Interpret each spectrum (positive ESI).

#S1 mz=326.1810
87.0455  17 = C4H7O2+; 88.0767  3
89.0602  100 = C4H9O2+; 103.0763  4 = C5H11O2+
106.0382  3; 117.0926  3
123.0820  4 = C8H11O+; 123.0930  5
133.0861  55; 149.0711  26
167.0841  18; 175.0985  3
177.1142  14 = C8H17O4+; 180.0603  6
207.1148  7; 283.1756  7 = C12H27O7+ (loss of HNCO)
300.8599  3
ID: Ion formula C13H28NO8+; adduct and structure open. RT 1.7 min.

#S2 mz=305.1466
81.0708  1 = C6H9+; 83.0505  1 = C5H7O+
88.0403  1 = C3H6NO2+; 91.9252  1
99.0451  1 = C5H7O2+; 100.0762  9 = C5H10NO+
101.0805  4; 111.0453  1 = C6H7O2+
123.0929  2 = C7H11N2+; 123.1177  1 = C9H15+
125.0957  1; 127.0766  1 = C7H11O2+
145.0752  4 = C7H10N2Na+; 155.0704  13
173.0826  1; 189.0675  1
215.9052  1; 253.8831  1
305.1461  100 = C14H22N2NaO4+ (precursor)
ID: C14H22N2NaO4+; most likely C14H22N2O4 as [M+Na]+. No structure assigned. This ion alone may not settle the call. RT 2.3 min.

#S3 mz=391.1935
149.0233  45 = C8H5O3+; 150.0267  4
155.0703  1; 167.0338  4
345.1877  2 = C15H30NaO7+ (loss of CH2O2); 391.1934  100 = C16H32NaO9+ (precursor)
ID: C16H32NaO9+; most likely C16H32O9 as [M+Na]+. No structure assigned. This ion alone may not settle the call. RT 2.7 min.

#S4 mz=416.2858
75.1003  5; 89.0602  24 = C4H9O2+
100.0761  26; 103.0757  100 = C5H11O2+
104.0802  6; 123.0918  43
124.0953  8; 133.0859  16
147.1015  40 = C7H15O3+; 149.0709  26
155.0723  9; 173.0810  6
222.1605  7; 242.9974  5
248.1392  13; 249.1428  5
297.1343  41; 298.1375  20
315.1449  7; 370.2234  37
371.2262  19 = C16H35O9+ (loss of C2H7N); 416.2850  11 = C18H42NO9+ (precursor)
ID: Ion formula C18H42NO9+; adduct and structure open. RT 2.9 min.

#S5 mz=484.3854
83.0861  4; 85.1017  23 = C6H13+
87.0446  11 = C4H7O2+; 89.0602  100 = C4H9O2+
99.1173  4; 103.0757  21 = C5H11O2+
111.0444  4 = C6H7O2+; 117.0926  5 = C6H13O2+
133.0859  61; 134.0894  4
147.0473  4; 147.1035  5 = C7H15O3+
155.0703  13; 173.0811  5
177.1120  18 = C8H17O4+; 185.1903  4 = C12H25O+
217.1069  6; 229.2162  9 = C14H29O2+
273.2418  4; 327.2006  8 = C14H31O8+
467.3574  12 = C24H51O8+ (loss of NH3); 468.3607  5
ID: C24H54NO8+; most likely C24H50O8 as [M+NH4]+. No structure assigned. RT 6.1 min.
Structure candidates for C24H50O8 [M+NH4]+, most likely first: CCCCCCCCCCOCCOCCOCCOCCOCCOCCOCCO: 50% | not listed: 50%

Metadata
Source: Homo sapiens
Instrument: Q Exactive
Study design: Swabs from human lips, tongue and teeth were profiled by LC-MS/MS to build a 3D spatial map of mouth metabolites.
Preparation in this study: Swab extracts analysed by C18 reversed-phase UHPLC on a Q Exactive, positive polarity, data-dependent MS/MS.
Material: mouth swab
Method: C18 RP-UHPLC, Q Exactive, positive mode
Data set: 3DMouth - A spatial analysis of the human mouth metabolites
Tags: Human, Swab, Mouth, Teeth
Repository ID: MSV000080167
